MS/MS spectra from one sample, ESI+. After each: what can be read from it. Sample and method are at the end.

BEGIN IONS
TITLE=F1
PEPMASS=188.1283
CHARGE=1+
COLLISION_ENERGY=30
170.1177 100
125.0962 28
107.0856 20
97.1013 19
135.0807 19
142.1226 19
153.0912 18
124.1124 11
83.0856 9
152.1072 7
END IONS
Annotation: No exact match. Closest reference: Azelaic acid, O=C(O)CCCCCCCC(=O)O ([M+H]+ 189.1121), shifted by -0.9840 (+HN -O). Likely C9H17NO3, observed as [M+H]+. Likely change: O replaced by NH (such as acid to amide). The link is tentative. Retention time: 24 s.
Fragment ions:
  83.0856 C6H11+ (C3H7NO3 lost)
  97.1013 C7H13+ (C2H5NO3 lost)
  107.0856 C8H11+ (CH7NO3 lost)
  124.1124 C8H14N+ (CH2O2 + H2O lost)
  125.0962 C8H13O+ (CH5NO2 lost)
  135.0807 C9H11O+ (2 H2O + NH3 lost)
  142.1226 C8H16NO+ (CH2O2 lost)
  152.1072 C9H14NO+ (2 H2O lost)
  153.0912 C9H13O2+ (H2O + NH3 lost)
  170.1177 C9H16NO2+ (H2O lost)

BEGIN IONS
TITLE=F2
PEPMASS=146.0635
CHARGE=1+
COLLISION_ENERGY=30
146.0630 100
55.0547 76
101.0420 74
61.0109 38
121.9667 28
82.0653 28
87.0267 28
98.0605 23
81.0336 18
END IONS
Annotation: The ion is C6H12NOS+. Estimated probability 1.00. Retention time: 24 s.
Fragment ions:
  55.0547 C4H7+ (C2H5NOS lost)
  61.0109 C2H5S+ (C4H7NO lost)
  81.0336 C5H5O+ (CH7NS lost)
  82.0653 C5H8N+ (CH4OS lost)
  87.0267 C4H7S+ (C2H5NO lost)
  98.0605 C5H8NO+ (CH4S lost)
  101.0420 C5H9S+ (CH3NO lost)
  146.0630 precursor

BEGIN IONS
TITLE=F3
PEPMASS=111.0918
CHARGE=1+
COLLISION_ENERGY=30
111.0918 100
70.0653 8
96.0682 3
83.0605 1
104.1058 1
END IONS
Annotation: The ion is C6H11N2+. Estimated probability 0.99. Retention time: 25 s.
Fragment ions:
  70.0653 C4H8N+ (C2H3N lost)
  83.0605 C4H7N2+ (C2H4 lost)
  111.0918 precursor

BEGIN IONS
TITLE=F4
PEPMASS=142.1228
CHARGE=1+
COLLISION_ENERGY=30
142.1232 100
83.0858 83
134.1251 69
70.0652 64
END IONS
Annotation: The ion is C8H16NO+. Estimated probability 0.99. Retention time: 25 s.
Fragment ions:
  70.0652 C4H8N+ (C4H8O lost)
  83.0858 C6H11+ (C2H5NO lost)
  142.1232 precursor
Chance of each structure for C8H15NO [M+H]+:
  1,4,4-trimethylpiperidin-3-one, CN1CCC(C)(C)C(=O)C1: 0.07
  4-amino-3,5-dimethylhex-5-en-2-one, C=C(C)C(N)C(C)C(C)=O: 0.05
  not listed: 0.88

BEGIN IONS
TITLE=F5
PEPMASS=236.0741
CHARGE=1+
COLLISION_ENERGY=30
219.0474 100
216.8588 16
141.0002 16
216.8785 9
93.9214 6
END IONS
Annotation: The ion is C12H14NO2S+. Estimated probability 0.92. Retention time: 25 s.
Fragment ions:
  141.0002 C6H5O2S+ (C6H9N lost)
  219.0474 C12H11O2S+ (NH3 lost)

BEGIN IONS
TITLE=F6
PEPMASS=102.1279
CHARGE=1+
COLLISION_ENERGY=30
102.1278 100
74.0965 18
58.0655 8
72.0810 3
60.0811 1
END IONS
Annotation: C6H16N+; most likely C6H15N as [M+H]+. No structure assigned. Estimated probability 0.92. Retention time: 26 s.
Fragment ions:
  58.0655 C3H8N+ (C3H8 lost)
  72.0810 C4H10N+ (C2H6 lost)
  74.0965 C4H12N+ (C2H4 lost)
  102.1278 precursor
Chance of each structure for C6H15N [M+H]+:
  Triethylamine, CCN(CC)CC: 0.45
  not listed: 0.55

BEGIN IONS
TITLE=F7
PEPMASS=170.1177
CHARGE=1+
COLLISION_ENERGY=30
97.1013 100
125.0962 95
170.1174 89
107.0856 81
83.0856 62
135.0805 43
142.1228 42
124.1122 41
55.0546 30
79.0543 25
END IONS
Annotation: The ion is C9H16NO2+. Estimated probability 1.00. Retention time: 27 s.
Fragment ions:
  55.0546 C4H7+ (C5H9NO2 lost)
  79.0543 C6H7+ (C3H9NO2 lost)
  83.0856 C6H11+ (C3H5NO2 lost)
  97.1013 C7H13+ (C2H3NO2 lost)
  107.0856 C8H11+ (CH5NO2 lost)
  124.1122 C8H14N+ (CH2O2 lost)
  125.0962 C8H13O+ (CH3NO lost)
  135.0805 C9H11O+ (H2O + NH3 lost)
  142.1228 C8H16NO+ (CO lost)
  170.1174 precursor

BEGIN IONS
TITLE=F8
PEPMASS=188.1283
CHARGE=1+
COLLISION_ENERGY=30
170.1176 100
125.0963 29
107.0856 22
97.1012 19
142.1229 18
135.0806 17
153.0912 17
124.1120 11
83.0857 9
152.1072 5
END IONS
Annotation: C9H18NO3+; most likely C9H17NO3 as [M+H]+. No structure assigned. Estimated probability 0.98. Retention time: 27 s.
Fragment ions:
  83.0857 C6H11+ (C3H7NO3 lost)
  97.1012 C7H13+ (C2H5NO3 lost)
  107.0856 C8H11+ (CH7NO3 lost)
  124.1120 C8H14N+ (CH2O2 + H2O lost)
  125.0963 C8H13O+ (CH5NO2 lost)
  135.0806 C9H11O+ (2 H2O + NH3 lost)
  142.1229 C8H16NO+ (CH2O2 lost)
  152.1072 C9H14NO+ (2 H2O lost)
  153.0912 C9H13O2+ (H2O + NH3 lost)
  170.1176 C9H16NO2+ (H2O lost)
Chance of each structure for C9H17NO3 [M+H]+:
  9-amino-9-oxononanoic acid, NC(=O)CCCCCCCC(=O)O: 0.35
  8-amino-7-oxononanoic acid, CC(N)C(=O)CCCCCC(=O)O: 0.07
  8-amino-2-methyl-8-oxooctanoic acid, CC(CCCCCC(N)=O)C(=O)O: 0.05
  not listed: 0.53

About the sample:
Organism or sample type: Arabidopsis thaliana
Mass spectrometer: Thermo Q Exactive HF hybrid Orbitrap
Method: HILIC amide, positive mode
Material: plant tissue
Project: Arabidopsis Nit1 knockout metabolomics
